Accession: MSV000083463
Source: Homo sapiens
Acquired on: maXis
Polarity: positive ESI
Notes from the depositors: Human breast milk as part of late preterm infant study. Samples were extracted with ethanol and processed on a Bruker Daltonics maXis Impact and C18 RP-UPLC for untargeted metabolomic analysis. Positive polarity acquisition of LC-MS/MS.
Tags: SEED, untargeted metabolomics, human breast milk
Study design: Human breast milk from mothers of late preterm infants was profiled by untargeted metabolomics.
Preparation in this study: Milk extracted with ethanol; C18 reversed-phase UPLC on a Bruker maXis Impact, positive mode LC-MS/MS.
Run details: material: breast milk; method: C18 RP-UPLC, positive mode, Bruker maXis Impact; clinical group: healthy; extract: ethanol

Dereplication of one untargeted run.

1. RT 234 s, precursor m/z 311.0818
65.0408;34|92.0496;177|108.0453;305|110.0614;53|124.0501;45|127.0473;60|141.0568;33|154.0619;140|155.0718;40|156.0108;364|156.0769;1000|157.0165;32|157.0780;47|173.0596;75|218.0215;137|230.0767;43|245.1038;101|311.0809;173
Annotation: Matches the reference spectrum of Sulfadimethoxine. Formula C12H14N4O4S, ion [M+H]+, structure COc1cc(NS(=O)(=O)c2ccc(N)cc2)nc(OC)n1. The isomer Sulfadoxine (COc1ncnc(NS(=O)(=O)c2ccc(N)cc2)c1OC) fits about as well. Compound class: Benzene and substituted derivatives.
Fragment ions: 311.0809: precursor | 245.1038: C12H13N4O2+ loss of H2O2S | 156.0769: C6H10N3O2+ | 156.0108: C6H6NO2S+ | 154.0619: C6H8N3O2+ | 108.0453: C6H6NO+ | 92.0496: C6H6N+

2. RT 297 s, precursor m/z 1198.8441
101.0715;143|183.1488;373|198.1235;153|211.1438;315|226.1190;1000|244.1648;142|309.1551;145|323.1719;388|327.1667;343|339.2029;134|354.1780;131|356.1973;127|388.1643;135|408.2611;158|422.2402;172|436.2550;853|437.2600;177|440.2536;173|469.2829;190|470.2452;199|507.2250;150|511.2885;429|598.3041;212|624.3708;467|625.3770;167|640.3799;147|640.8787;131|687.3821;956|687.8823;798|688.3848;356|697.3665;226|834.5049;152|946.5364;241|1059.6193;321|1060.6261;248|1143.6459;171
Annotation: No confident match or formula.

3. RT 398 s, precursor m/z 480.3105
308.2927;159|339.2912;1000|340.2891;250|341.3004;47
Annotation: Composition C23H47NO7P+; not identified further. Likely class: Glycerophospholipids. Estimated probability 1.00.
Fragment ions: 339.2912: C21H39O3+

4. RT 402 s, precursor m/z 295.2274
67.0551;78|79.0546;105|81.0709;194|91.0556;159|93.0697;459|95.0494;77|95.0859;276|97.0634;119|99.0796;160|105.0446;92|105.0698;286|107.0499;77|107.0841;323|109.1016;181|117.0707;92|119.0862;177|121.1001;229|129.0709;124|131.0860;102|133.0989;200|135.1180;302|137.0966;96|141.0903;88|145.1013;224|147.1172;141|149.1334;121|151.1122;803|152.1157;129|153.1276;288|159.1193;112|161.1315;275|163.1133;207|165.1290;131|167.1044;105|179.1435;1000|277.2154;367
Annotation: Composition C18H31O3+; not identified further. Estimated probability 1.00.
Fragment ions: 179.1435: C12H19O+ | 153.1276: C10H17O+ | 151.1122: C10H15O+ | 149.1334: C11H17+ | 147.1172: C11H15+ | 145.1013: C11H13+ | 141.0903: C8H13O2+ | 137.0966: C9H13O+ | 131.0860: C10H11+ | 129.0709: C10H9+ | 119.0862: C9H11+ | 117.0707: C9H9+ | 109.1016: C8H13+ | 107.0499: C7H7O+ | 105.0698: C8H9+ | 99.0796: C6H11O+ | 95.0859: C7H11+ | 95.0494: C6H7O+ | 93.0697: C7H9+ | 81.0709: C6H9+ | 79.0546: C6H7+ | 67.0551: C5H7+

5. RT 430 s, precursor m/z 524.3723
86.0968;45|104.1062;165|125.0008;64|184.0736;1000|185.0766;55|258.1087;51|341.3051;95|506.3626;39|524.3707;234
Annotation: LPC 18:0, C26H54NO7P, [M+H]+; lysophosphatidylcholine by its class-specific fragments.
Fragment ions: 524.3707: precursor | 341.3051: C21H41O3+ | 184.0736: C5H15NO4P+ | 125.0008: C2H6O4P+ | 104.1062: C5H14NO+ | 86.0968: C5H12N+

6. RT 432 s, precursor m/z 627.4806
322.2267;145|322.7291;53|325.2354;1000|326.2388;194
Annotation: Composition C34H68NaO8+; not identified further. Likely class: Glycerolipids. Estimated probability 0.99.
Fragment ions: 325.2354: C17H34NaO4+

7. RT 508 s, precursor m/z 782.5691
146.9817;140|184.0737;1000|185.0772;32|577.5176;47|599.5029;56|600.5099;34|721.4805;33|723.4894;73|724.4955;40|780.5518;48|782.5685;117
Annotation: Composition C42H82NNaO8P+; not identified further. Likely class: Glycerophospholipids. Estimated probability 0.97.
Fragment ions: 782.5685: precursor | 146.9817: C2H5NaO4P+

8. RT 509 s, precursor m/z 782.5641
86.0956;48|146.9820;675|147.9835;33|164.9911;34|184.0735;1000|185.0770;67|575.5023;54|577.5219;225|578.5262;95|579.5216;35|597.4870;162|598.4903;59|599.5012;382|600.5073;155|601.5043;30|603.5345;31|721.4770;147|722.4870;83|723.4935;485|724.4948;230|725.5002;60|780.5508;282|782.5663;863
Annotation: Composition C42H82NNaO8P+; not identified further. Likely class: Glycerophospholipids. Estimated probability 1.00.
Fragment ions: 782.5663: precursor | 723.4935: C39H73NaO8P+ loss of C3H9N | 599.5012: C37H68NaO4+ | 146.9820: C2H5NaO4P+ | 86.0956: C5H12N+

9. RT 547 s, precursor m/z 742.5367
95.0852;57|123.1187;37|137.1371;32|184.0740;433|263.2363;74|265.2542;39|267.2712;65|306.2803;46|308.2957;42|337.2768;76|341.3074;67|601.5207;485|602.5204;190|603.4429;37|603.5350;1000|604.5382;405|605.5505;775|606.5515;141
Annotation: Composition C41H77NO8P+; not identified further. Likely class: Glycerophospholipids. Estimated probability 0.98.
Fragment ions: 605.5505: C39H73O4+ | 603.5350: C39H71O4+ | 601.5207: C39H69O4+ | 308.2957: C20H38NO+ | 306.2803: C20H36NO+ | 263.2363: C18H31O+ | 184.0740: C5H15NO4P+ | 95.0852: C7H11+

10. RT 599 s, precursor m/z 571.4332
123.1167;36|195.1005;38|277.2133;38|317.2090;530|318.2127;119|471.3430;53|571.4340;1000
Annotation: Unknown.

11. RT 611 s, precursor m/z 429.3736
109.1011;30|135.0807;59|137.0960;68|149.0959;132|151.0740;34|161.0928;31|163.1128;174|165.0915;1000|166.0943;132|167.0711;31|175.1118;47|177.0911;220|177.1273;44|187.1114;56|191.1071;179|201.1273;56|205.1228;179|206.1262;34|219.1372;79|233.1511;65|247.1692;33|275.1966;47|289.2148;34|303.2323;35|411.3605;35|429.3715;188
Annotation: Composition C29H49O2+; not identified further. Likely class: Prenol lipids. Estimated probability 0.96.
Fragment ions: 429.3715: precursor | 205.1228: C13H17O2+ | 201.1273: C14H17O+ | 191.1071: C12H15O2+ | 187.1114: C13H15O+ | 177.1273: C12H17O+ | 177.0911: C11H13O2+ | 175.1118: C12H15O+ | 165.0915: C10H13O2+ | 163.1128: C11H15O+ | 149.0959: C10H13O+ | 137.0960: C9H13O+ | 135.0807: C9H11O+
